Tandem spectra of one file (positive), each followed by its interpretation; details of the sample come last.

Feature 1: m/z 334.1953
intense, 40-100% | 187.1425 [C9H19N2O2+]
moderate, 10-40% | 86.0958 [C5H12N+], 101.0701 [C4H9N2O+], 142.1212 [C8H16NO+], 143.1171 [C7H15N2O+]
faint, 0-10% | 74.0599 [C3H8NO+], 188.1454, 215.1376 [C10H19N2O3+]
Interpretation: Likely formula C14H27N3O6 ([M+H]+, ion C14H28N3O6+). tR 0.6 min.
Chance of each structure for C14H27N3O6 [M+H]+: 0.19 Thr-Leu-Thr, CC(C)CC(NC(=O)C(N)C(C)O)C(=O)NC(C(=O)O)C(C)O | 0.11 Thr-Ile-Thr, CCC(C)C(NC(=O)C(N)C(C)O)C(=O)NC(C(=O)O)C(C)O | 0.70 something else

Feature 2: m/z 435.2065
intense, 40-100% | 126.0539 [C6H8NO2+], 161.0907 [C6H13N2O3+], 171.0756 [C7H11N2O3+], 181.0588 [C8H9N2O3+], 189.0859 [C7H13N2O4+], 199.0699 [C8H11N2O4+], 201.1221 [C9H17N2O3+], 219.1321 [C9H19N2O4+], 270.1428 [C12H20N3O4+]
moderate, 10-40% | 102.0543 [C4H8NO2+]
Interpretation: Likely formula C17H30N4O9 ([M+H]+, ion C17H31N4O9+). tR 0.5 min.
Chance of each structure for C17H30N4O9 [M+H]+: 0.21 CC(C)C(NC(=O)C(NC(=O)C(CO)NC(=O)C(N)CCC(=O)O)C(C)O)C(=O)O (in silico) | 0.79 something else

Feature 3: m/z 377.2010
intense, 40-100% | 116.0696 [C5H10NO2+], 171.0752 [C7H11N2O3+]
moderate, 10-40% | 118.0854 [C5H12NO2+], 143.0800 [C6H11N2O2+], 145.0956 [C6H13N2O2+], 161.0909 [C6H13N2O3+], 173.0905 [C7H13N2O3+], 189.0859 [C7H13N2O4+], 189.1219 [C8H17N2O3+], 242.1124 [C10H16N3O4+]
Interpretation: Likely formula C15H28N4O7 ([M+H]+, ion C15H29N4O7+). tR 0.5 min.
Chance of each structure for C15H28N4O7 [M+H]+: 0.20 CC(NC(=O)C(NC(=O)C(N)CO)C(C)O)C(=O)NC(C(=O)O)C(C)C (in silico) | 0.80 something else

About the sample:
Organism: Mus musculus
MS platform: impact
Study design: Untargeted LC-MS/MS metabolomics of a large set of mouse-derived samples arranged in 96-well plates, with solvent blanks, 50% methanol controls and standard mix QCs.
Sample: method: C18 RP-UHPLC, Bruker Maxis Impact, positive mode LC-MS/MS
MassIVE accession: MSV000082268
